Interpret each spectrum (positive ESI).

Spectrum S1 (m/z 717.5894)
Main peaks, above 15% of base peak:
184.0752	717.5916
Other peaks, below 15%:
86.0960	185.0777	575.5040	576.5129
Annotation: sphingomyelin; SM 35:1;O2; C40H81N2O6P; [M+H]+. Sum composition; the individual chains are not resolved. Elutes at 612 s.
Fragment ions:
- 576.5129 = C33H71NO4P+
- 717.5916 = precursor

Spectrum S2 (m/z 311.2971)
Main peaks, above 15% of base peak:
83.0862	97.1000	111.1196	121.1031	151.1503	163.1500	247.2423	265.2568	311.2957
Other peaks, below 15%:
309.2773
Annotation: [M+H]+ of FA 18:1 ethyl ester, C20H38O2. Elutes at 619 s.
Fragment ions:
- 83.0862 = C6H11+
- 97.1000 = C7H13+
- 121.1031 = C9H13+
- 151.1503 = C11H19+
- 163.1500 = C12H19+
- 247.2423 = C18H31+ (C2H8O2 lost)
- 265.2568 = C18H33O+ (C2H6O lost)
- 311.2957 = precursor

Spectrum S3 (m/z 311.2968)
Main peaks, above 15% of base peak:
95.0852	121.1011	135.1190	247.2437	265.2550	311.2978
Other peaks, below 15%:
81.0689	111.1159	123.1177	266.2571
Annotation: Likely formula C20H38O2 ([M+H]+, ion C20H39O2+). Elutes at 621 s.
Fragment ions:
- 81.0689 = C6H9+
- 95.0852 = C7H11+
- 111.1159 = C8H15+
- 121.1011 = C9H13+
- 123.1177 = C9H15+
- 135.1190 = C10H15+
- 247.2437 = C18H31+ (C2H8O2 lost)
- 265.2550 = C18H33O+ (C2H6O lost)

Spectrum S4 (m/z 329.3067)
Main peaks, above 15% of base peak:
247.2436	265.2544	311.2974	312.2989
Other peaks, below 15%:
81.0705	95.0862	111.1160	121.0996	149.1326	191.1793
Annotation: Likely formula C20H40O3 ([M+H]+, ion C20H41O3+). Elutes at 621 s.
Fragment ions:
- 81.0705 = C6H9+
- 95.0862 = C7H11+
- 111.1160 = C8H15+
- 149.1326 = C11H17+
- 247.2436 = C18H31+ (C2H10O3 lost)
- 265.2544 = C18H33O+ (C2H8O2 lost)
- 311.2974 = C20H39O2+ (H2O lost)
Candidates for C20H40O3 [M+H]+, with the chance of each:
- ethyl 12-hydroxyoctadecanoate, CCCCCCC(O)CCCCCCCCCCC(=O)OCC (0.09)
- ethyl 10-hydroxyoctadecanoate, CCCCCCCCC(O)CCCCCCCCC(=O)OCC (0.07)
- ethyl 9-hydroxyoctadecanoate, CCCCCCCCCC(O)CCCCCCCC(=O)OCC (0.06)
- none of these (0.78)

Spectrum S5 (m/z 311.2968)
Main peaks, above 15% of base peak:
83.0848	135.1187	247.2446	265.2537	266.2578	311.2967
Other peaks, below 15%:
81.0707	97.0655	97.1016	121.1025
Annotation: FA 18:1 ethyl ester, C20H38O2, [M+H]+ (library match). May be an in-source fragment of S4. Elutes at 622 s.
Fragment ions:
- 81.0707 = C6H9+
- 83.0848 = C6H11+
- 97.0655 = C6H9O+
- 97.1016 = C7H13+
- 121.1025 = C9H13+
- 135.1187 = C10H15+
- 247.2446 = C18H31+ (C2H8O2 lost)
- 265.2537 = C18H33O+ (C2H6O lost)
- 311.2967 = precursor

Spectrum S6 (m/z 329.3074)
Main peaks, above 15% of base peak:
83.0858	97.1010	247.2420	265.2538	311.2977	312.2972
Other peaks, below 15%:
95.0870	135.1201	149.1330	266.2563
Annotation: Likely formula C20H40O3 ([M+H]+, ion C20H41O3+). Elutes at 622 s.
Fragment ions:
- 83.0858 = C6H11+
- 95.0870 = C7H11+
- 97.1010 = C7H13+
- 149.1330 = C11H17+
- 247.2420 = C18H31+ (C2H10O3 lost)
- 265.2538 = C18H33O+ (C2H8O2 lost)
- 311.2977 = C20H39O2+ (H2O lost)
Candidates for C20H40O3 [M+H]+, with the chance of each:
- ethyl 12-hydroxyoctadecanoate, CCCCCCC(O)CCCCCCCCCCC(=O)OCC (0.09)
- ethyl 10-hydroxyoctadecanoate, CCCCCCCCC(O)CCCCCCCCC(=O)OCC (0.07)
- ethyl 9-hydroxyoctadecanoate, CCCCCCCCCC(O)CCCCCCCC(=O)OCC (0.06)
- none of these (0.78)

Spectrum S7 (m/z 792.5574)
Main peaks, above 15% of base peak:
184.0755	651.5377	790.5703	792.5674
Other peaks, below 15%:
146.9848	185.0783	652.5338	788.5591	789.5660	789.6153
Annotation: Composition C45H79NO8P+; not identified further. Elutes at 624 s.
Fragment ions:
- 146.9848 = C4H4O4P+
- 651.5377 = C43H71O4+
- 792.5674 = precursor

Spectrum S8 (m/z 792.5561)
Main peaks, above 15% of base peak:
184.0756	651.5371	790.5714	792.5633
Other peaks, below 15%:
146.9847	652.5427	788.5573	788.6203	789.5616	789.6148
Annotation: Composition C45H79NO8P+; not identified further. Class: Glycerophospholipids. Elutes at 625 s.
Fragment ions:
- 146.9847 = C4H4O4P+
- 651.5371 = C43H71O4+
- 792.5633 = precursor

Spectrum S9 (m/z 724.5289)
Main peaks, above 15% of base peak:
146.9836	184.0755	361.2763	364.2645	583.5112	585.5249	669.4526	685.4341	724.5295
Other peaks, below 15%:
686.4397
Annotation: Composition C41H75NO7P+; not identified further. Elutes at 626 s.
Fragment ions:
- 146.9836 = C4H4O4P+
- 361.2763 = C23H37O3+
- 583.5112 = C39H67O3+

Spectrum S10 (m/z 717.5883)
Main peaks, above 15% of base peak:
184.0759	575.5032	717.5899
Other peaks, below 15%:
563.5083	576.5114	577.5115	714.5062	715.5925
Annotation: Fragments are those of a sphingomyelin. Mass fits SM 35:1;O2, C40H81N2O6P, as [M+H]+. Only the total of carbons and double bonds is known. Elutes at 627 s.

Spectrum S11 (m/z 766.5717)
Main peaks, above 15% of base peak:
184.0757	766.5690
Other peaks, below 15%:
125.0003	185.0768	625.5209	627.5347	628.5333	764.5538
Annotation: Composition C44H81NO7P+; not identified further. Class: Glycerophospholipids. Elutes at 629 s.

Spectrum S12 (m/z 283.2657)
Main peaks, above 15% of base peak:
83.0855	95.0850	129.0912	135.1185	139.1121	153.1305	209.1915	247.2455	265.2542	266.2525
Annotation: Composition C18H35O2+; not identified further. Class: Fatty Acyls. Elutes at 630 s.
Fragment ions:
- 83.0855 = C6H11+
- 95.0850 = C7H11+
- 129.0912 = C7H13O2+
- 135.1185 = C10H15+
- 139.1121 = C9H15O+
- 209.1915 = C14H25O+ (C4H10O lost)
- 247.2455 = C18H31+ (2 H2O lost)
- 265.2542 = C18H33O+ (H2O lost)

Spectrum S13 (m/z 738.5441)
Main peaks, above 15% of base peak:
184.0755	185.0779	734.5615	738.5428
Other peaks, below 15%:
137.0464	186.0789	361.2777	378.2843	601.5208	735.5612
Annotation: [M+H]+ of PC O-34:5, C42H76NO7P (rule-based lipid annotation). Elutes at 632 s.
Fragment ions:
- 361.2777 = C23H37O3+
- 738.5428 = precursor

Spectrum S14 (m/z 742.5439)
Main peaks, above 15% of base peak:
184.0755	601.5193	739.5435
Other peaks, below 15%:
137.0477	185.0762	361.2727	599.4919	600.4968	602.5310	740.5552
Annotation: Composition C41H77NO8P+; not identified further. Elutes at 634 s.
Fragment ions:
- 361.2727 = C23H37O3+
- 601.5193 = C39H69O4+
- 602.5310 = C35H73NO4P+

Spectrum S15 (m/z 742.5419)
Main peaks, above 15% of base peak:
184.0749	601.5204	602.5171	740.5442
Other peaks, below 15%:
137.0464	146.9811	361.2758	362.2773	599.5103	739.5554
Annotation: Composition C41H77NO8P+; not identified further. Class: Glycerophospholipids. Elutes at 639 s.
Fragment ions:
- 137.0464 = C4H9O5+
- 361.2758 = C23H37O3+
- 599.5103 = C39H67O4+
- 601.5204 = C39H69O4+
- 602.5171 = C38H68NO4+

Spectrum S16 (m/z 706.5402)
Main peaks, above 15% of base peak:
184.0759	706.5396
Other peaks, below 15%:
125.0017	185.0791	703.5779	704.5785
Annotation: [M+H]+ of PC 30:0, C38H76NO8P (rule-based lipid annotation). Elutes at 639 s.

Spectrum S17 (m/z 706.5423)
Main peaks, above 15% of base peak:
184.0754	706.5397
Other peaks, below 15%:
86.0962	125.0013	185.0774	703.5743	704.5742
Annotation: Level 3: PC 30:0 | C38H76NO8P | [M+H]+. Elutes at 649 s.

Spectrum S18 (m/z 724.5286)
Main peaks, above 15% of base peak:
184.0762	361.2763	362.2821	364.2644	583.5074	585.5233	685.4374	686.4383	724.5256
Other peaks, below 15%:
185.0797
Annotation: Composition C41H75NO7P+; not identified further. Class: Glycerophospholipids. Elutes at 660 s.
Fragment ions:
- 361.2763 = C23H37O3+
- 724.5256 = precursor

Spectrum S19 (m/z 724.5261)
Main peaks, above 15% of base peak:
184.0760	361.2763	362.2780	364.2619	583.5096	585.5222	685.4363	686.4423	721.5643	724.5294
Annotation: Composition C41H75NO7P+; not identified further. Class: Glycerophospholipids. Elutes at 661 s.
Fragment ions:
- 361.2763 = C23H37O3+
- 583.5096 = C39H67O3+
- 724.5294 = precursor

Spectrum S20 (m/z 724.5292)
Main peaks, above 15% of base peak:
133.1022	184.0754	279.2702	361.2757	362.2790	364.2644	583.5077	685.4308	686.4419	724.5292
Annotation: Composition C41H75NO7P+; not identified further. Class: Glycerophospholipids. Elutes at 662 s.
Fragment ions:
- 133.1022 = C10H13+
- 279.2702 = C19H35O+
- 361.2757 = C23H37O3+
- 583.5077 = C39H67O3+
- 724.5292 = precursor

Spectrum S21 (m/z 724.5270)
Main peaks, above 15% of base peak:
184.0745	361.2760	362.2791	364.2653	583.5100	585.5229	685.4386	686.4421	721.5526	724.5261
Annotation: Composition C41H75NO7P+; not identified further. Class: Glycerophospholipids. Elutes at 663 s.
Fragment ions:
- 361.2760 = C23H37O3+
- 583.5100 = C39H67O3+
- 724.5261 = precursor

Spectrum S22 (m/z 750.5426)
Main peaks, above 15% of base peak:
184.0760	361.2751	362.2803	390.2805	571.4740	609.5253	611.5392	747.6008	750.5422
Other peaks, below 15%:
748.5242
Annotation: Composition C43H77NO7P+; not identified further. Class: Glycerophospholipids. Elutes at 664 s.
Fragment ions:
- 361.2751 = C23H37O3+
- 571.4740 = C37H63O4+
- 750.5422 = precursor

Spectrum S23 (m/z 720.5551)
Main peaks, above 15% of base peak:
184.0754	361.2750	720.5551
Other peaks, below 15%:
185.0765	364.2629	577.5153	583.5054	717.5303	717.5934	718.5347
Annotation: Fragments are those of a phosphatidylcholine. Mass fits PC 31:0, C39H78NO8P, as [M+H]+. Elutes at 671 s.
Fragment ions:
- 361.2750 = C23H37O3+
- 720.5551 = precursor

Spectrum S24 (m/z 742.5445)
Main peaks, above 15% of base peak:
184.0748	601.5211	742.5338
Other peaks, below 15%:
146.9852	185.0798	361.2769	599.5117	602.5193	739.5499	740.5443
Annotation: Composition C41H77NO8P+; not identified further. Class: Glycerophospholipids. Elutes at 673 s.
Fragment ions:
- 146.9852 = C4H4O4P+
- 361.2769 = C23H37O3+
- 599.5117 = C39H67O4+
- 601.5211 = C39H69O4+
- 602.5193 = C38H68NO4+
- 742.5338 = precursor

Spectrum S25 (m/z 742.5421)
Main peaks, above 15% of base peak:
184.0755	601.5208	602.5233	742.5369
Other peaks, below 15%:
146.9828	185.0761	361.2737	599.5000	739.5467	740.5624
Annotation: Composition C41H77NO8P+; not identified further. Class: Glycerophospholipids. Elutes at 674 s.
Fragment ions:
- 361.2737 = C23H37O3+
- 601.5208 = C39H69O4+
- 742.5369 = precursor

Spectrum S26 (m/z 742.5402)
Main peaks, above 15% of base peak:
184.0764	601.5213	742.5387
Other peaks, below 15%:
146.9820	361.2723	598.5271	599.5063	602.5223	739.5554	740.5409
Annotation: Composition C41H77NO8P+; not identified further. Class: Glycerophospholipids. Elutes at 681 s.
Fragment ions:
- 361.2723 = C23H37O3+
- 599.5063 = C39H67O4+
- 601.5213 = C39H69O4+
- 742.5387 = precursor

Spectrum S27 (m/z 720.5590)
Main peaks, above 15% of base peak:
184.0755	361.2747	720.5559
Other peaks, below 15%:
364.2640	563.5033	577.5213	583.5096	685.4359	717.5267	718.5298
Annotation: Fragments are those of a phosphatidylcholine. Mass fits PC 31:0, C39H78NO8P, as [M+H]+. Elutes at 681 s.
Fragment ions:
- 361.2747 = C23H37O3+
- 577.5213 = C37H69O4+
- 720.5559 = precursor

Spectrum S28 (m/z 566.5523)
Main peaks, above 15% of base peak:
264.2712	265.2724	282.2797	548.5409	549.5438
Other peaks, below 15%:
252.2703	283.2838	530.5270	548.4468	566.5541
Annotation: ceramide; Cer 18:1;O2/18:0; C36H71NO3; [M+H]+. Elutes at 682 s.
Fragment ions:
- 252.2703 = C17H34N+
- 264.2712 = C18H34N+
- 282.2797 = C18H36NO+
- 530.5270 = C36H68NO+ (2 H2O lost)
- 548.5409 = C36H70NO2+ (H2O lost)
- 566.5541 = precursor

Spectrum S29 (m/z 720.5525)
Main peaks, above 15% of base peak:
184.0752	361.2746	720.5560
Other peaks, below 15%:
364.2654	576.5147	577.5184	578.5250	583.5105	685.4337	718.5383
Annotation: PC 31:0, C39H78NO8P, [M+H]+; phosphatidylcholine by its class-specific fragments. Elutes at 685 s.
Fragment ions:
- 361.2746 = C23H37O3+
- 576.5147 = C33H71NO4P+
- 578.5250 = C33H73NO4P+
- 720.5560 = precursor

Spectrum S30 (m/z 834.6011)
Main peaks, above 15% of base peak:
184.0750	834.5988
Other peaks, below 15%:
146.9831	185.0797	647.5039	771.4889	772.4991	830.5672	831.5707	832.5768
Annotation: [M+H]+ of PC 40:6, C48H84NO8P. Elutes at 685 s.
Fragment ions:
- 146.9831 = C4H4O4P+
- 647.5039 = C36H72O7P+
- 834.5988 = precursor

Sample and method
Organism or sample type: Mus musculus
Instrument: maXis
Preparation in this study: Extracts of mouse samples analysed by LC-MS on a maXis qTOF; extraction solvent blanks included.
Genotype: Cd8a knockout
Model: MUP-uPA
Project: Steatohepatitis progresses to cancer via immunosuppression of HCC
Keywords: HCC, NAFLD, NASH
